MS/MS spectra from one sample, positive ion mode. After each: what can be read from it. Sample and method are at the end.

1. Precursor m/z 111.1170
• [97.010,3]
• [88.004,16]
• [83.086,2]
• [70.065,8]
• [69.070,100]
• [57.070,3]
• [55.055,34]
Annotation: Ion formula C8H15+; adduct and structure open. (p = 1.00). Retention time: 1161 s.
Assigned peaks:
m/z 55.055 C4H7+ (loss of C4H8)
m/z 69.070 C5H9+ (loss of C3H6)

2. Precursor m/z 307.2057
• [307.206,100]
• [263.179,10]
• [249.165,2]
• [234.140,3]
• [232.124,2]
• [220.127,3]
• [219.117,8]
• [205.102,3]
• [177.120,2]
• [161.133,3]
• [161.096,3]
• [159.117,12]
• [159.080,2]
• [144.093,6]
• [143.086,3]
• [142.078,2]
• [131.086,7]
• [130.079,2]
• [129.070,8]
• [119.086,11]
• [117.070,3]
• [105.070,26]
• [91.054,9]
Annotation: Ion formula C22H27O+; adduct and structure open. (p = 0.96). Retention time: 1163 s.
Assigned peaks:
m/z 91.054 C7H7+
m/z 105.070 C8H9+
m/z 117.070 C9H9+ (loss of C13H18O)
m/z 119.086 C9H11+ (loss of C13H16O)
m/z 129.070 C10H9+ (loss of C12H18O)
m/z 131.086 C10H11+ (loss of C12H16O)
m/z 143.086 C11H11+ (loss of C11H16O)
m/z 144.093 C11H12+•
m/z 159.080 C11H11O+ (loss of C11H16)
m/z 159.117 C12H15+ (loss of C10H12O)
m/z 161.096 C11H13O+ (loss of C11H14)
m/z 161.133 C12H17+ (loss of C10H10O)
m/z 205.102 C16H13+ (loss of C6H14O)
m/z 219.117 C17H15+ (loss of C5H12O)
m/z 249.165 C19H21+ (loss of C3H6O)
m/z 263.179 C20H23+ (loss of C2H4O)
m/z 307.206 C22H27O+ precursor

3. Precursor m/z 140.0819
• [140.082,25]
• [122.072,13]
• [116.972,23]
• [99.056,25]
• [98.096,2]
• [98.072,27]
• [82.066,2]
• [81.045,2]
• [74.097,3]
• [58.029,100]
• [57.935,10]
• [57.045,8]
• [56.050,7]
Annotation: Ion formula C6H10N3O+; adduct and structure open. (p = 1.00). Retention time: 1165 s.
Assigned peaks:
m/z 56.050 C3H6N+ (loss of C3H4N2O)
m/z 57.045 C2H5N2+ (loss of C4H5NO)
m/z 58.029 C2H4NO+ (loss of C4H6N2)
m/z 98.072 C4H8N3+ (loss of C2H2O)
m/z 99.056 C4H7N2O+ (loss of C2H3N)
m/z 122.072 C6H8N3+ (loss of H2O)
m/z 140.082 C6H10N3O+ precursor

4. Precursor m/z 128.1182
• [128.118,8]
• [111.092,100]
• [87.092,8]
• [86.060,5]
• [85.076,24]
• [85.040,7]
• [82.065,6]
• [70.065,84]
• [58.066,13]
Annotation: Ion C6H14N3+, likely [M+H]+ of C6H13N3; structure open. (p = 0.91). Retention time: 1165 s.
Assigned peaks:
m/z 58.066 C3H8N+ (loss of C3H6N2)
m/z 70.065 C4H8N+ (loss of C2H6N2)
m/z 82.065 C5H8N+ (loss of CH6N2)
m/z 85.076 C4H9N2+ (loss of C2H5N)
m/z 87.092 C4H11N2+ (loss of C2H3N)
m/z 111.092 C6H11N2+ (loss of NH3)
m/z 128.118 C6H14N3+ precursor
Structure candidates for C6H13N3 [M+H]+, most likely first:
2-(2-methyl-4,5-dihydroimidazol-1-yl)ethanamine, CC1=NCCN1CCN, p=23%
(2-methyl-1,4,5,6-tetrahydropyrimidin-6-yl)methanamine, CC1=NCCC(CN)N1, p=6%
2,6-dimethyl-1,4,5,6-tetrahydropyrimidin-4-amine, CC1=NC(N)CC(C)N1, p=4%
none of these, p=67%

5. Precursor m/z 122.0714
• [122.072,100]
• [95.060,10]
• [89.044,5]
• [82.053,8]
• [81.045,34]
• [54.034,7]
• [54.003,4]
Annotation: Ion formula C6H8N3+; adduct and structure open. (p = 1.00). Retention time: 1170 s.
Assigned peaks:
m/z 54.034 C3H4N+ (loss of C3H4N2)
m/z 81.045 C4H5N2+ (loss of C2H3N)
m/z 95.060 C5H7N2+ (loss of HCN)
m/z 122.072 C6H8N3+ precursor

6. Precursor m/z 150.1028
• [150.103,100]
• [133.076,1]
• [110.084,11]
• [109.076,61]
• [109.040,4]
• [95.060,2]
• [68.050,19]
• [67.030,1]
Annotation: Ion formula C8H12N3+; adduct and structure open. (p = 1.00). Retention time: 1172 s.
Assigned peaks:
m/z 68.050 C4H6N+ (loss of C4H6N2)
m/z 109.076 C6H9N2+ (loss of C2H3N)
m/z 150.103 C8H12N3+ precursor

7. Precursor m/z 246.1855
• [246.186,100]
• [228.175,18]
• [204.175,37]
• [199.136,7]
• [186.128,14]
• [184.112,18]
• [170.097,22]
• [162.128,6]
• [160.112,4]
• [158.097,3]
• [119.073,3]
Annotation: Ion formula C16H24NO+; adduct and structure open. (p = 0.99). Retention time: 1175 s.
Assigned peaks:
m/z 158.097 C11H12N+ (loss of C5H12O)
m/z 160.112 C11H14N+ (loss of C5H10O)
m/z 162.128 C11H16N+ (loss of C5H8O)
m/z 184.112 C13H14N+ (loss of C3H10O)
m/z 186.128 C13H16N+ (loss of C3H8O)
m/z 199.136 C14H17N+•
m/z 204.175 C14H22N+ (loss of C2H2O)
m/z 228.175 C16H22N+ (loss of H2O)
m/z 246.186 C16H24NO+ precursor

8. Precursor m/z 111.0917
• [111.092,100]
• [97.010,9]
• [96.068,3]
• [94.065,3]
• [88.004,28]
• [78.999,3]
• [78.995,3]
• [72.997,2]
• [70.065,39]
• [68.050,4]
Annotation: Ion formula C6H11N2+; adduct and structure open. (p = 1.00). Retention time: 1178 s.
Assigned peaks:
m/z 68.050 C4H6N+ (loss of C2H5N)
m/z 70.065 C4H8N+ (loss of C2H3N)
m/z 94.065 C6H8N+ (loss of NH3)
m/z 111.092 C6H11N2+ precursor

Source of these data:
Organisms in the study include: Eurotium cristatum, Cladosporium tenuissimum, Penicillium sp., Penicillium oxalicum
Treatment: EGCG bioconversion by fungus
Method: Q Exactive
Medium: tea-based medium
Data set: 15 fungal isolates bioconversion EGCG
MassIVE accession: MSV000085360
